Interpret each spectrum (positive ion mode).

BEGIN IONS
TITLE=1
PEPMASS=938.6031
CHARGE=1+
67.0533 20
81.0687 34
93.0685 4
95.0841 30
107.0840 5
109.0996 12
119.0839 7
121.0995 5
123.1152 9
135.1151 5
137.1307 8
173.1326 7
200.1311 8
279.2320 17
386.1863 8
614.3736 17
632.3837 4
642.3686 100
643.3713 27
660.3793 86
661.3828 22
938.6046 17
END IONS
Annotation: No confident match or formula. Retention 545 s.

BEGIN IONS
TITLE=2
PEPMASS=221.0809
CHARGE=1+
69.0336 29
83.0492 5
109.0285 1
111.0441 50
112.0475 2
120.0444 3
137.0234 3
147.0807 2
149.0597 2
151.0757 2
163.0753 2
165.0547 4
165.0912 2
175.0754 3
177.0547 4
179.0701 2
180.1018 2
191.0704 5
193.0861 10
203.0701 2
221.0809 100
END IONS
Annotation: The ion is C12H13O4+. Retention 546 s.

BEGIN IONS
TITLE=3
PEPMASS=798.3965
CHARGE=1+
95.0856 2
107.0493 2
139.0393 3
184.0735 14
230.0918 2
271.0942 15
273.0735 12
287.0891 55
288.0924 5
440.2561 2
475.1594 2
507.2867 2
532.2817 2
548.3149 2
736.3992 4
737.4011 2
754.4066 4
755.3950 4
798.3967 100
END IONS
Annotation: Unassigned. Retention 546 s.

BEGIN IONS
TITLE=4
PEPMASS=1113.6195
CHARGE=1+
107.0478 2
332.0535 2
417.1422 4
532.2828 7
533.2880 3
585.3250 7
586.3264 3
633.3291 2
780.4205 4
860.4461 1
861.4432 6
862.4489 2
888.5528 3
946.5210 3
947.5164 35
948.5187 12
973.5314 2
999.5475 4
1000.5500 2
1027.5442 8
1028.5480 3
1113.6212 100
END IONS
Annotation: Not annotated. Retention 547 s.

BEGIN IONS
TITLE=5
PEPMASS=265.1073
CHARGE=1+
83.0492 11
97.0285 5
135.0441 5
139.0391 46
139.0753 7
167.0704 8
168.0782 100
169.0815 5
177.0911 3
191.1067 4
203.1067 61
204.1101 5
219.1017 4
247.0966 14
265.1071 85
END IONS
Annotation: The ion is C14H17O5+. Retention 548 s.

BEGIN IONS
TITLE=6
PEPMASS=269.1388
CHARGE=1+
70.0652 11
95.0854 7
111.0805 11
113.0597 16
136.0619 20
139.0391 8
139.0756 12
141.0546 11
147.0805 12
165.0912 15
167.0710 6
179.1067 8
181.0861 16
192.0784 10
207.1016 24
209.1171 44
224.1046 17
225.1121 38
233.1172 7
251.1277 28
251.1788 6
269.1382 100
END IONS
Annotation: The ion is best explained as C14H21O5+. Retention 548 s.

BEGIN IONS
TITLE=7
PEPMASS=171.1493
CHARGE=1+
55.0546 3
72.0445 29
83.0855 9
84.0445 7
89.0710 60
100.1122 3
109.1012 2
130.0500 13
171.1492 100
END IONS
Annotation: Ion C9H19N2O+, likely [M+H]+ of C9H18N2O; structure open. Retention 550 s.
Ranked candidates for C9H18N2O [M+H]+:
- 14% 3-Cyclohexyl-1,1-dimethylurea, CN(C)C(=O)NC1CCCCC1
- 86% other

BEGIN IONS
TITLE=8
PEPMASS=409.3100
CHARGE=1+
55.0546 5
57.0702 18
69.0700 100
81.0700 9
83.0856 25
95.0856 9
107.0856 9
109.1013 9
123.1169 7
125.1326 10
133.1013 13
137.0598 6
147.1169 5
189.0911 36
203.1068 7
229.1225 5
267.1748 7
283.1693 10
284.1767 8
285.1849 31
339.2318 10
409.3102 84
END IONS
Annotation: Ion C28H41O2+, likely [M+H]+ of C28H40O2; structure open. Likely class: Steroids and steroid derivatives. Retention 550 s.
Ranked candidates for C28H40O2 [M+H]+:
- 14% ganodesterone, CC(C)C(C)C=CC(C)C1CCC2C3=CC(=O)C4=CC(=O)CCC4(C)C3CCC21C
- 10% CC(C)C(C)C=CC(C)C1CCC2C3=C(CCC21C)C1(C)CCC(=O)CC1=CC3=O (in silico)
- 76% other

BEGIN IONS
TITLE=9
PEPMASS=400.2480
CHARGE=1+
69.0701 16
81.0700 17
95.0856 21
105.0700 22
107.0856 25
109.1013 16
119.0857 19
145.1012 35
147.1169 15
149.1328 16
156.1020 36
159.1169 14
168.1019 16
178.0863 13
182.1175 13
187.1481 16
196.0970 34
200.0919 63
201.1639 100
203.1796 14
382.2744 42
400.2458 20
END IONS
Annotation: Ion C24H34NO4+, likely [M+H]+ of C24H33NO4; structure open. Retention 550 s.
Ranked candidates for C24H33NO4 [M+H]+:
- 17% CC=CC=CC1C=CC2CC(C)CCC2C1(C)C(=O)C1C(=O)NC(C(C)O)C1=O
- 7% CC=CC=CC1C=CC2CC(C)CCC2C1(C)C(=O)C1=C(O)C(CO)N(C)C1=O (in silico)
- 76% other

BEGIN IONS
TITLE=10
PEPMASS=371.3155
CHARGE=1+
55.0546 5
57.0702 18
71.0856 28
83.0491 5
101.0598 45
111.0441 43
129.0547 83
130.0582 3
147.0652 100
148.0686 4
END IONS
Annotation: Assigned ions: 147.0652 C6H11O4+, 129.0547 C6H9O3+, 111.0441 C6H7O2+, 101.0598 C5H9O2+, 71.0856 C5H11+, 57.0702 C4H9+. Level 2: Di(2-ethylhexyl) adipate | C22H42O4 | [M+H]+ | CCCCC(CC)COC(=O)CCCCC(=O)OCC(CC)CCCC. Class: Lipids and lipid-like molecules / Fatty Acyls. Retention 550 s.

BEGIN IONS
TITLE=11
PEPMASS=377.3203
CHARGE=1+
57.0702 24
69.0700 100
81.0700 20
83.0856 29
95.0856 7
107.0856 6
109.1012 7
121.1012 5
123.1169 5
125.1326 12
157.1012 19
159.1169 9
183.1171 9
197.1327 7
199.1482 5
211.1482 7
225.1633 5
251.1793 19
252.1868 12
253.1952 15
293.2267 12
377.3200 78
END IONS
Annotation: Assigned ions: 83.0856 C6H11+, 81.0700 C6H9+, 69.0700 C5H9+, 57.0702 C4H9+. The ion is C28H41+. Retention 551 s.

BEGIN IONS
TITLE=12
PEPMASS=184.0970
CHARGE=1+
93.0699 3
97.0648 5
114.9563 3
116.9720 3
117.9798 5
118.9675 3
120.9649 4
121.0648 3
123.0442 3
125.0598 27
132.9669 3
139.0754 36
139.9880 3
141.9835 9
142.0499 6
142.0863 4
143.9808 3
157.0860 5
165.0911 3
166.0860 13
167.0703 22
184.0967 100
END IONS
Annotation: The ion is C9H14NO3+. Retention 553 s.

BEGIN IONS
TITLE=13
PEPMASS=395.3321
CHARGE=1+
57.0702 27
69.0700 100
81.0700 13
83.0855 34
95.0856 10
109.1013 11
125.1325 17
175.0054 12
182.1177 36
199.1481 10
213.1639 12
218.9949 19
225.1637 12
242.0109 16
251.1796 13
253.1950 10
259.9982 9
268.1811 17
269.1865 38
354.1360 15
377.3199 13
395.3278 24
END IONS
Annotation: The ion is C28H43O+. Retention 554 s.

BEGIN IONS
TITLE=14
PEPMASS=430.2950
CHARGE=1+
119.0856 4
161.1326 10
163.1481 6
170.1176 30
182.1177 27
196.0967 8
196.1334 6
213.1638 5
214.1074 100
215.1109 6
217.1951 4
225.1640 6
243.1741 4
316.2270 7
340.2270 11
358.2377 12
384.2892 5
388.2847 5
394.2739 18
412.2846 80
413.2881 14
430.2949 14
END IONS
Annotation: [M+H]+ of C26H39NO4; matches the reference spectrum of CCC(C)c1c(O)c(C(=O)C2C3C(C)CC(C)CC3C=CC2C2(C)OC2C)c(O)n1C. Retention 554 s.

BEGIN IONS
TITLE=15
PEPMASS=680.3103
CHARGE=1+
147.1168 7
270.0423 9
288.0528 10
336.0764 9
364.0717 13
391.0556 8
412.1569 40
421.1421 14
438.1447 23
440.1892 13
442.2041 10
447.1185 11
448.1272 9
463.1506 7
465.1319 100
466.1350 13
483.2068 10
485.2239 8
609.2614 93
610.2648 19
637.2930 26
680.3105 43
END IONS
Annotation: Not annotated. Retention 556 s.

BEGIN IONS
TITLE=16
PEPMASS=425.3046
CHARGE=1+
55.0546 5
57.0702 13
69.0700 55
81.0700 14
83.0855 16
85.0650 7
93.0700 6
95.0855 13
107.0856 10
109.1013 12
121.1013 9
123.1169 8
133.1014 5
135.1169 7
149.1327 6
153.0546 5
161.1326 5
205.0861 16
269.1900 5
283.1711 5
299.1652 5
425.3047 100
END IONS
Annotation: The ion is C28H41O3+. Retention 556 s.

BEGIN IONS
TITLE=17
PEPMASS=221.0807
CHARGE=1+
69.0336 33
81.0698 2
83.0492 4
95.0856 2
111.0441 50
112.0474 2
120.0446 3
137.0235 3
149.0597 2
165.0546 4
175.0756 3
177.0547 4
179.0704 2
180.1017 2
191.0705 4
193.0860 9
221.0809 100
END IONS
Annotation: The ion is C12H13O4+. Retention 557 s.

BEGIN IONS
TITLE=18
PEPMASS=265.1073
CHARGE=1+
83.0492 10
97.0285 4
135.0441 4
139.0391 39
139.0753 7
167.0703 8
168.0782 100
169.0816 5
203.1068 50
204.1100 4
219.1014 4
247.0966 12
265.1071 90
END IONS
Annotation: The ion is C14H17O5+. Retention 559 s.

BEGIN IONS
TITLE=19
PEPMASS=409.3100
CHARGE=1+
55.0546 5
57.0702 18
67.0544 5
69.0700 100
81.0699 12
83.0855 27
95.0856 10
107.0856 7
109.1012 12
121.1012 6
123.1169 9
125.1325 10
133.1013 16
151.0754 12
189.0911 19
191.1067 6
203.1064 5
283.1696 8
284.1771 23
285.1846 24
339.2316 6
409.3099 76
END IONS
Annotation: Peaks explained: 285.1846 C19H25O2+, 189.0911 C12H13O2+, 83.0855 C6H11+, 69.0700 C5H9+. Ion C28H41O2+, likely [M+H]+ of C28H40O2; structure open. Retention 561 s.
Ranked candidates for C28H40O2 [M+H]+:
- 14% ganodesterone, CC(C)C(C)C=CC(C)C1CCC2C3=CC(=O)C4=CC(=O)CCC4(C)C3CCC21C
- 10% CC(C)C(C)C=CC(C)C1CCC2C3=C(CCC21C)C1(C)CCC(=O)CC1=CC3=O (in silico)
- 76% other

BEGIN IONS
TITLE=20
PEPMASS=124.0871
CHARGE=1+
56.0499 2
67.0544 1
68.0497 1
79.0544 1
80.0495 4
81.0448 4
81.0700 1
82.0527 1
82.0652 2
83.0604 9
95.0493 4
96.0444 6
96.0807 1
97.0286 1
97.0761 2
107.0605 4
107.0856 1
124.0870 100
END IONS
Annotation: Peaks explained: 83.0604 C4H7N2+, 81.0448 C4H5N2+. The ion is C6H10N3+. Likely class: Diazines. Retention 561 s.

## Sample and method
Source: Alternaria
Acquired on: Q Exactive
This injection: material: fungal culture extract; time: 3 weeks; method: C18 reverse phase, positive ESI, Q Exactive; extract: ethyl acetate
Project: Chemical and Genetic Fungal Diversity
Repository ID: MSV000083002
